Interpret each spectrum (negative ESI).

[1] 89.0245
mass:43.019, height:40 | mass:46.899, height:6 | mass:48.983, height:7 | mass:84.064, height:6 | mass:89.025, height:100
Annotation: The ion is C3H5O3-. Estimated probability 1.00. Eluted at 6.2 min. CE 77.
Peak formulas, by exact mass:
  m/z 43.019 C2H3O- (CH2O2 lost)
  m/z 89.025 C3H5O3- (precursor)

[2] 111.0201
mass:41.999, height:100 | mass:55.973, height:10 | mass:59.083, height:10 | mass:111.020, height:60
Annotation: The ion is C4H3N2O2-. Estimated probability 1.00. Eluted at 6.0 min. CE 77.
Peak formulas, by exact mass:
  m/z 41.999 CNO- (C3H3NO lost)
  m/z 111.020 C4H3N2O2- (precursor)

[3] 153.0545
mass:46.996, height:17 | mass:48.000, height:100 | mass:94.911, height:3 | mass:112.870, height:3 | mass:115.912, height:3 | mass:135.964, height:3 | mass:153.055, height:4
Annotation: No confident match or formula. Eluted at 6.3 min. CE 77.

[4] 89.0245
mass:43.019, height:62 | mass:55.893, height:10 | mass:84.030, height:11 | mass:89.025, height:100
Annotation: The ion is C3H5O3-. Estimated probability 1.00. Eluted at 6.1 min. CE 77.
Peak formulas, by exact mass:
  m/z 43.019 C2H3O- (CH2O2 lost)
  m/z 89.025 C3H5O3- (precursor)

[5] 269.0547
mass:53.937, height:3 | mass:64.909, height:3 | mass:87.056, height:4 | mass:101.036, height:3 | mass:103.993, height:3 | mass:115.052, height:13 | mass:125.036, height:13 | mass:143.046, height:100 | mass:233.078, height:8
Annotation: Likely formula C8H14N2O6 ([M+Cl]-, ion C8H14ClN2O6-). Estimated probability 0.96. Eluted at 5.9 min. CE 77.
Peak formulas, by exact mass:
  m/z 115.052 C4H7N2O2- (C4H7ClO4 lost)
  m/z 125.036 C5H5N2O2- (C3H9ClO4 lost)
  m/z 143.046 C5H7N2O3- (C3H7ClO3 lost)
  m/z 233.078 C8H13N2O6- (HCl lost)
Candidates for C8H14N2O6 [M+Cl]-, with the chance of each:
  O=CNCC(=O)NC1OC(CO)C(O)C1O 25%
  O=CNCC(=O)NC1OCC(O)C(O)C1O (in silico) 10%
  NC(=O)CN(C=O)C1OC(CO)C(O)C1O 6%
  other 59%

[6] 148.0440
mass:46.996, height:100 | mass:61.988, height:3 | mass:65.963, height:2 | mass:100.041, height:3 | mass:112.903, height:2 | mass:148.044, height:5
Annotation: [M-H]- of C5H11NO2S: Methionine, CSCCC(N)C(=O)O. Estimated probability 0.90. Eluted at 6.2 min. CE 77.
Peak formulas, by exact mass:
  m/z 46.996 CH3S- (C4H7NO2 lost)
  m/z 148.044 C5H10NO2S- (precursor)
Candidates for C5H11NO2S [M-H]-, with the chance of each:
  Methionine, CSCCC(N)C(=O)O 90%
  other 10%

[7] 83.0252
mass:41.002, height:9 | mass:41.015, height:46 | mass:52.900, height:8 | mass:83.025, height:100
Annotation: The ion is C3H3N2O-. Estimated probability 1.00. Eluted at 5.9 min. CE 77.

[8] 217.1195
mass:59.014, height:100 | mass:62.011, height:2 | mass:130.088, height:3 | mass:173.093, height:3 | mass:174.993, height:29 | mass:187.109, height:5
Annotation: The ion is C9H17N2O4-. Estimated probability 0.99. Eluted at 6.0 min. CE 77.
Peak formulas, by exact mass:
  m/z 59.014 C2H3O2- (C7H14N2O2 lost)
  m/z 187.109 C8H15N2O3- (CH2O lost)

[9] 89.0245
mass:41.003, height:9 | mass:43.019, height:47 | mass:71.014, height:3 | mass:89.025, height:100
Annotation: The ion is C3H5O3-. Estimated probability 1.00. Eluted at 6.2 min. CE 77.
Peak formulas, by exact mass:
  m/z 41.003 C2HO- (CH4O2 lost)
  m/z 43.019 C2H3O- (CH2O2 lost)
  m/z 71.014 C3H3O2- (H2O lost)
  m/z 89.025 C3H5O3- (precursor)

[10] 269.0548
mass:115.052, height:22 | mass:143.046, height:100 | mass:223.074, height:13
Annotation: The ion is C8H14ClN2O6-. Another ion of the same compound would help confirm this. Estimated probability 0.93. Eluted at 6.0 min. CE 77.
Peak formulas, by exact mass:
  m/z 115.052 C4H7N2O2- (C4H7ClO4 lost)
  m/z 143.046 C5H7N2O3- (C3H7ClO3 lost)

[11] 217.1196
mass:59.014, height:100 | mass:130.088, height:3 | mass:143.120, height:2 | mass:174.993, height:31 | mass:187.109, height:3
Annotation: The ion is C9H17N2O4-. Estimated probability 0.99. Eluted at 6.1 min. CE 77.
Peak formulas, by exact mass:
  m/z 59.014 C2H3O2- (C7H14N2O2 lost)

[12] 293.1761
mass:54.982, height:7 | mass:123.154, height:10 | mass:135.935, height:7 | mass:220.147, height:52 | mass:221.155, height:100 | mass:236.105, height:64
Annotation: Precursor ion composition C17H25O4-; no structure assigned. Eluted at 6.1 min. CE 77.
Peak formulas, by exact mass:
  m/z 220.147 C14H20O2-•
  m/z 221.155 C14H21O2- (C3H4O2 lost)
  m/z 236.105 C13H16O4-•

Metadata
Organism or sample type: Escherichia coli
MS platform: Thermo Orbitrap Exploris 240
Material: bacterial cell pellet
Strain: clinical isolate
Time: 2 h
Dose: 4x MIC
Title: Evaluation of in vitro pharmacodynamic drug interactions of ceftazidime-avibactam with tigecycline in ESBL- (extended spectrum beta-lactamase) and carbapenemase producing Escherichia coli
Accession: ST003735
